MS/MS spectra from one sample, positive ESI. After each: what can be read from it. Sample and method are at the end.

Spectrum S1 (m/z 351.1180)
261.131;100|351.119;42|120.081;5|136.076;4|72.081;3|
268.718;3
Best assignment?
No annotation. Retention 37 s.

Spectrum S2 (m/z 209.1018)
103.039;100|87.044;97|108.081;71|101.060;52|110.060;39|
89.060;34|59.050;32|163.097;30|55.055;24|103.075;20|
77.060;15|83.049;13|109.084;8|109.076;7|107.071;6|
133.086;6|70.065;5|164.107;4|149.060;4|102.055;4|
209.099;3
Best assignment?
Ion formula C8H17O6+; adduct and structure open. Retention 30 s.
Peak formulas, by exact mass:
- 55.055: C4H7+
- 59.050: C3H7O+
- 77.060: C3H9O2+
- 83.049: C5H7O+
- 87.044: C4H7O2+
- 89.060: C4H9O2+
- 101.060: C5H9O2+
- 103.039: C4H7O3+
- 103.075: C5H11O2+
- 107.071: C4H11O3+
- 163.097: C7H15O4+ loss of CH2O2

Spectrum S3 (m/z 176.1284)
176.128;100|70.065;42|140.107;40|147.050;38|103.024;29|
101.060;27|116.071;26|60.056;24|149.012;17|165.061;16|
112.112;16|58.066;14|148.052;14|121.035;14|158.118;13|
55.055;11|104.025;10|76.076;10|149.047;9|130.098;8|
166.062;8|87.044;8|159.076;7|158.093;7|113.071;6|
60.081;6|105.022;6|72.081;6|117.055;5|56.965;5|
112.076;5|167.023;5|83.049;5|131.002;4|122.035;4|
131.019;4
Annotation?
Ion C8H18NO3+, likely [M+H]+ of C8H17NO3; structure open. Retention 18 s.
Peak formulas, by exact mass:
- 55.055: C4H7+
- 58.066: C3H8N+
- 60.081: C3H10N+
- 70.065: C4H8N+
- 72.081: C4H10N+
- 76.076: C3H10NO+
- 83.049: C5H7O+ loss of C3H11NO2
- 87.044: C4H7O2+ loss of C4H11NO
- 101.060: C5H9O2+ loss of C3H9NO
- 112.076: C6H10NO+ loss of C2H8O2
- 112.112: C7H14N+ loss of CH2O2 + H2O
- 116.071: C5H10NO2+ loss of C3H8O
- 117.055: C5H9O3+ loss of C3H9N
- 140.107: C8H14NO+ loss of 2 H2O
- 158.118: C8H16NO2+ loss of H2O
- 176.128: C8H18NO3+ precursor
Candidates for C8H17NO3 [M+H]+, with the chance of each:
- 5-(2-hydroxypropylamino)pentanoic acid, CC(O)CNCCCCC(=O)O: 29%
- none of these: 71%

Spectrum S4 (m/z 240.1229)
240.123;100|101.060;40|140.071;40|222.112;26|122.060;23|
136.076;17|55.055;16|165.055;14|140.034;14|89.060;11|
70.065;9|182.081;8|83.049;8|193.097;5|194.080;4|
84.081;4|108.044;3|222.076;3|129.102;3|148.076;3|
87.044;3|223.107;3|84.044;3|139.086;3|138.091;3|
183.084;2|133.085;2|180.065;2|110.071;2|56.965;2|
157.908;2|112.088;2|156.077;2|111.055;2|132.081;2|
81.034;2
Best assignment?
Ion formula C12H18NO4+; adduct and structure open. Retention 27 s.
Peak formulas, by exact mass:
- 55.055: C4H7+
- 70.065: C4H8N+
- 81.034: C5H5O+
- 83.049: C5H7O+
- 84.044: C4H6NO+
- 84.081: C5H10N+
- 87.044: C4H7O2+
- 89.060: C4H9O2+
- 101.060: C5H9O2+
- 108.044: C6H6NO+
- 122.060: C7H8NO+
- 132.081: C9H10N+
- 136.076: C8H10NO+
- 138.091: C8H12NO+
- 140.034: C6H6NO3+
- 140.071: C7H10NO2+
- 148.076: C9H10NO+ loss of C3H8O3
- 165.055: C9H9O3+ loss of C3H9NO
- 180.065: C9H10NO3+ loss of C3H8O
- 182.081: C9H12NO3+ loss of C3H6O
- 222.112: C12H16NO3+ loss of H2O
- 240.123: C12H18NO4+ precursor

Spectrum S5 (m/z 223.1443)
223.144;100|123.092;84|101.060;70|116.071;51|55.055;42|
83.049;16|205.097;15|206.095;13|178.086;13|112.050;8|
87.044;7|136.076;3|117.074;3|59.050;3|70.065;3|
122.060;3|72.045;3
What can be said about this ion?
Ion formula C12H19N2O2+; adduct and structure open. Retention 27 s.
Peak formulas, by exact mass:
- 55.055: C4H7+
- 83.049: C5H7O+
- 87.044: C4H7O2+
- 101.060: C5H9O2+
- 116.071: C5H10NO2+
- 123.092: C7H11N2+
- 178.086: C10H12NO2+ loss of C2H7N
- 223.144: C12H19N2O2+ precursor

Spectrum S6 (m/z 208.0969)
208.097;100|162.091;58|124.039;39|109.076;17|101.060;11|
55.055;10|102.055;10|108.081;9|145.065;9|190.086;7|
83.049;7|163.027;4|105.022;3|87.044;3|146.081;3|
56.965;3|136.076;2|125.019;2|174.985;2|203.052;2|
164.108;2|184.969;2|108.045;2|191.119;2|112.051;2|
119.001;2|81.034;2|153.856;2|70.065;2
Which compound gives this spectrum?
Ion formula C11H14NO3+; adduct and structure open. Retention 25 s.
Peak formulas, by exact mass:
- 55.055: C4H7+
- 83.049: C5H7O+
- 87.044: C4H7O2+
- 101.060: C5H9O2+
- 102.055: C4H8NO2+
- 108.081: C7H10N+
- 124.039: C6H6NO2+ loss of C5H8O
- 136.076: C8H10NO+ loss of C3H4O2
- 145.065: C10H9O+ loss of CH5NO2
- 162.091: C10H12NO+ loss of CH2O2
- 190.086: C11H12NO2+ loss of H2O
- 208.097: C11H14NO3+ precursor

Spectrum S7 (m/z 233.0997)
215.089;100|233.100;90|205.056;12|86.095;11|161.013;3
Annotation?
No confident match or formula. Retention 25 s.

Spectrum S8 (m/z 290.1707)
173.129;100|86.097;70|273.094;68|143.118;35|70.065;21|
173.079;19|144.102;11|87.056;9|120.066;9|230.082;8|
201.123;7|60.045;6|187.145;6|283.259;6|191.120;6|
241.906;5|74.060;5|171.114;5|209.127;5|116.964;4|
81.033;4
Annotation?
Ion C12H24N3O5+, likely [M+H]+ of C12H23N3O5; structure open. Class: Carboxylic acids and derivatives. Retention 33 s.
Peak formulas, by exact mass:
- 60.045: C2H6NO+
- 70.065: C4H8N+
- 74.060: C3H8NO+
- 81.033: C5H5O+
- 86.097: C5H12N+
- 87.056: C3H7N2O+
- 120.066: C4H10NO3+
- 143.118: C7H15N2O+
- 144.102: C7H14NO2+
- 171.114: C8H15N2O2+
- 173.129: C8H17N2O2+
- 187.145: C9H19N2O2+
- 201.123: C9H17N2O3+ loss of C3H7NO2
Candidates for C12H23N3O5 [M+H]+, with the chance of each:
- Leu-Ser-Ala, CC(C)CC(N)C(=O)NC(CO)C(=O)NC(C)C(=O)O: 8%
- Ser-Leu-Ala, CC(C)CC(NC(=O)C(N)CO)C(=O)NC(C)C(=O)O: 7%
- Gly-Leu-Thr, CC(C)CC(NC(=O)CN)C(=O)NC(C(=O)O)C(C)O: 6%
- none of these: 79%

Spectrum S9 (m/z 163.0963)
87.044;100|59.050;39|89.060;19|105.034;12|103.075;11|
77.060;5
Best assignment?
Ion formula C7H15O4+; adduct and structure open. Retention 31 s.
Peak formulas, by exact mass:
- 59.050: C3H7O+
- 77.060: C3H9O2+ loss of C4H6O2
- 87.044: C4H7O2+ loss of C3H8O2
- 89.060: C4H9O2+ loss of C3H6O2
- 103.075: C5H11O2+ loss of C2H4O2

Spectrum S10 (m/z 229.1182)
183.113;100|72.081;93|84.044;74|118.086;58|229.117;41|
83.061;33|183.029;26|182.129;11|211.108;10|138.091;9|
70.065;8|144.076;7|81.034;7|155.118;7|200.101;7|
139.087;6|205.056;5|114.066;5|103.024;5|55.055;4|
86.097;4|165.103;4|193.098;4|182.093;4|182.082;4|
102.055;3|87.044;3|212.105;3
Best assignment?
Ion formula C10H17N2O4+; adduct and structure open. Class: Carboxylic acids and derivatives. Retention 22 s.
Peak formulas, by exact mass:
- 55.055: C4H7+
- 70.065: C4H8N+
- 72.081: C4H10N+
- 81.034: C5H5O+
- 83.061: C4H7N2+
- 84.044: C4H6NO+
- 118.086: C5H12NO2+
- 138.091: C8H12NO+ loss of C2H5NO3
- 139.087: C7H11N2O+ loss of C3H6O3
- 155.118: C8H15N2O+ loss of C2H2O3
- 183.113: C9H15N2O2+ loss of CH2O2
- 211.108: C10H15N2O3+ loss of H2O
- 229.117: C10H17N2O4+ precursor
Candidates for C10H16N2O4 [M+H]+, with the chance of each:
- Pyroglutamylvaline, CC(C)C(NC(=O)C1CCC(=O)N1)C(=O)O: 18%
- 3-(3,6-dioxo-5-propan-2-ylpiperazin-2-yl)propanoic acid, CC(C)C1NC(=O)C(CCC(=O)O)NC1=O: 3%
- none of these: 79%

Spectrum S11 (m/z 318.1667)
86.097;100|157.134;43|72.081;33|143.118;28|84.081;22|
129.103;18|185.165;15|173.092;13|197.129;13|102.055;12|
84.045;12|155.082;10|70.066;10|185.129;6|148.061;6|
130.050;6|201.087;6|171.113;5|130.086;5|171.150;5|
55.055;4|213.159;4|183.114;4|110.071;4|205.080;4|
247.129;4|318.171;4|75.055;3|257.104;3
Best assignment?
Ion C13H24N3O6+, likely [M+H]+ of C13H23N3O6; structure open. Retention 28 s.
Peak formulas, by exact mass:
- 55.055: C4H7+
- 70.066: C4H8N+
- 72.081: C4H10N+
- 84.045: C4H6NO+
- 84.081: C5H10N+
- 86.097: C5H12N+
- 102.055: C4H8NO2+
- 129.103: C6H13N2O+
- 130.050: C5H8NO3+
- 130.086: C6H12NO2+
- 143.118: C7H15N2O+
- 148.061: C5H10NO4+
- 155.082: C7H11N2O2+
- 157.134: C8H17N2O+
- 171.113: C8H15N2O2+
- 173.092: C7H13N2O3+
- 185.129: C9H17N2O2+
- 185.165: C10H21N2O+
- 197.129: C10H17N2O2+
- 201.087: C8H13N2O4+
- 213.159: C11H21N2O2+

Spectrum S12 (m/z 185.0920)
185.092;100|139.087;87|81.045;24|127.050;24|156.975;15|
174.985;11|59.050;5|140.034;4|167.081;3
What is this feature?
Ion C8H13N2O3+, likely [M+H]+ of C8H12N2O3; structure open. Retention 20 s.
Peak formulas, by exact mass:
- 59.050: C3H7O+
- 81.045: C4H5N2+
- 127.050: C5H7N2O2+ loss of C3H6O
- 139.087: C7H11N2O+ loss of CH2O2
- 140.034: C6H6NO3+ loss of C2H7N
- 185.092: C8H13N2O3+ precursor

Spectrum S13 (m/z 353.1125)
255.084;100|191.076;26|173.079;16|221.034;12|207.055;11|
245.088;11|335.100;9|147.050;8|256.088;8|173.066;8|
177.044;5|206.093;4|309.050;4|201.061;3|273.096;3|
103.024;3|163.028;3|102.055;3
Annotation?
Formula only (level 4): C20H17FN2OS, [M+H]+. Retention 26 s.
Peak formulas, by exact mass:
- 191.076: C11H13NS+•
- 207.055: C13H7N2O+
- 245.088: C14H15NOS+•
- 255.084: C16H15OS+ loss of C4H3FN2
- 309.050: C17H10FN2OS+ loss of C3H8
- 335.100: C20H16FN2S+ loss of H2O

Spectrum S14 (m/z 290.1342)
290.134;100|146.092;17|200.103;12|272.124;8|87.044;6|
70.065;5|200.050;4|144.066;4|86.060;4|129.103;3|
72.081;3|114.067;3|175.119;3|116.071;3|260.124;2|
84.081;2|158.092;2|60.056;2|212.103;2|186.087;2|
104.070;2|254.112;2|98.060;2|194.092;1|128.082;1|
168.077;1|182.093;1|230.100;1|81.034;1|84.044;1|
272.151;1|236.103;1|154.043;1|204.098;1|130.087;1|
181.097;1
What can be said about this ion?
Best ion formula, uncertain: C11H20N3O6+. Retention 19 s.
Peak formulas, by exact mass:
- 70.065: C4H8N+
- 72.081: C4H10N+
- 81.034: C5H5O+
- 84.044: C4H6NO+
- 84.081: C5H10N+
- 86.060: C4H8NO+
- 87.044: C4H7O2+
- 98.060: C5H8NO+
- 104.070: C4H10NO2+
- 114.067: C4H8N3O+
- 116.071: C5H10NO2+
- 128.082: C5H10N3O+
- 129.103: C6H13N2O+
- 144.066: C6H10NO3+
- 146.092: C5H12N3O2+
- 158.092: C6H12N3O2+
- 168.077: C7H10N3O2+
- 182.093: C8H12N3O2+
- 186.087: C7H12N3O3+
- 194.092: C9H12N3O2+ loss of C2H8O4
- 200.103: C8H14N3O3+ loss of C3H6O3
- 204.098: C7H14N3O4+ loss of C4H6O2
- 212.103: C9H14N3O3+ loss of C2H6O3
- 236.103: C11H14N3O3+ loss of 3 H2O
- 260.124: C10H18N3O5+ loss of CH2O
- 272.124: C11H18N3O5+ loss of H2O
- 290.134: C11H20N3O6+ precursor

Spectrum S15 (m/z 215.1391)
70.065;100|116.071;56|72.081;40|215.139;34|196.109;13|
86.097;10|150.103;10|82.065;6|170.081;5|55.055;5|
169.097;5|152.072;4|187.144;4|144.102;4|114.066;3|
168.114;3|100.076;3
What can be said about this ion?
Ion formula C10H19N2O3+; adduct and structure open. Class: Carboxylic acids and derivatives. Retention 24 s.
Peak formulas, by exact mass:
- 55.055: C4H7+
- 70.065: C4H8N+
- 72.081: C4H10N+
- 82.065: C5H8N+
- 86.097: C5H12N+
- 116.071: C5H10NO2+ loss of C5H9NO
- 152.072: C8H10NO2+ loss of C2H9NO
- 169.097: C8H13N2O2+ loss of C2H6O
- 170.081: C8H12NO3+ loss of C2H7N
- 187.144: C9H19N2O2+ loss of CO
- 215.139: C10H19N2O3+ precursor

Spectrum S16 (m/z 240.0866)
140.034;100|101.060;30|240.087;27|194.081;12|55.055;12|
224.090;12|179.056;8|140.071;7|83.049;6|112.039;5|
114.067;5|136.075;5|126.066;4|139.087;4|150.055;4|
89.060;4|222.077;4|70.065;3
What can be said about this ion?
Ion C11H14NO5+, likely [M+H]+ of C11H13NO5; structure open. Class: Pyridines and derivatives. Retention 22 s.
Peak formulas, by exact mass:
- 55.055: C4H7+
- 83.049: C5H7O+
- 101.060: C5H9O2+
- 112.039: C5H6NO2+
- 136.075: C8H10NO+
- 140.034: C6H6NO3+
- 140.071: C7H10NO2+
- 194.081: C10H12NO3+ loss of CH2O2
- 240.087: C11H14NO5+ precursor

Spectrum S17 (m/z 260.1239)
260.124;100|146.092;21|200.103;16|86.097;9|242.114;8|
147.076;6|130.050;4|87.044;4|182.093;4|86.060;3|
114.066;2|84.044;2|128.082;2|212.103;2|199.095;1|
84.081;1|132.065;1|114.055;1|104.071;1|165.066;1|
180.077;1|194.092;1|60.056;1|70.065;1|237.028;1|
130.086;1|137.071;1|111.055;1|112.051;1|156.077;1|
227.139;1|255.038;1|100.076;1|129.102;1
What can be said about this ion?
Ion formula C10H18N3O5+; adduct and structure open. Retention 20 s.
Peak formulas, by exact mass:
- 70.065: C4H8N+
- 84.044: C4H6NO+
- 84.081: C5H10N+
- 86.060: C4H8NO+
- 86.097: C5H12N+
- 87.044: C4H7O2+
- 104.071: C4H10NO2+
- 114.055: C5H8NO2+
- 114.066: C4H8N3O+
- 128.082: C5H10N3O+
- 130.050: C5H8NO3+
- 132.065: C5H10NO3+
- 146.092: C5H12N3O2+
- 147.076: C5H11N2O3+
- 165.066: C8H9N2O2+ loss of C2H9NO3
- 180.077: C8H10N3O2+ loss of C2H8O3
- 182.093: C8H12N3O2+ loss of C2H6O3
- 194.092: C9H12N3O2+ loss of CH6O3
- 200.103: C8H14N3O3+ loss of C2H4O2
- 212.103: C9H14N3O3+ loss of CH4O2
- 242.114: C10H16N3O4+ loss of H2O
- 260.124: C10H18N3O5+ precursor

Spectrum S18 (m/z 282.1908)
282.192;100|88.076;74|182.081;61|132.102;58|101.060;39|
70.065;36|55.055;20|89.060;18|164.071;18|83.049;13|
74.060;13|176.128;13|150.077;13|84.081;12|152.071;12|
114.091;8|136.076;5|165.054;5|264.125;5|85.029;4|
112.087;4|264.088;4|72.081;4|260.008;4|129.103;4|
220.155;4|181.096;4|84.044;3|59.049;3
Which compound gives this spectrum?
Ion C12H28NO6+, likely [M+H]+ of C12H27NO6; structure open. Retention 25 s.
Peak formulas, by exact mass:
- 55.055: C4H7+
- 59.049: C3H7O+
- 70.065: C4H8N+
- 72.081: C4H10N+
- 74.060: C3H8NO+
- 83.049: C5H7O+
- 84.044: C4H6NO+
- 84.081: C5H10N+
- 85.029: C4H5O2+
- 88.076: C4H10NO+
- 89.060: C4H9O2+
- 101.060: C5H9O2+
- 114.091: C6H12NO+
- 132.102: C6H14NO2+
- 136.076: C8H10NO+
- 152.071: C8H10NO2+
- 176.128: C8H18NO3+
- 220.155: C10H22NO4+ loss of C2H6O2
- 282.192: C12H28NO6+ precursor

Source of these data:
Organism or sample type: Homo sapiens
Mass spectrometer: Q Exactive
Study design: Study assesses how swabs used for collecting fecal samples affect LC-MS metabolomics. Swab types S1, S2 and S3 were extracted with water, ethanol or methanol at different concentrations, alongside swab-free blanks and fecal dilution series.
Method: C18 RP-UHPLC Q Exactive positive
Swab type: S1
Material: feces
Extract: 90% ethanol
Data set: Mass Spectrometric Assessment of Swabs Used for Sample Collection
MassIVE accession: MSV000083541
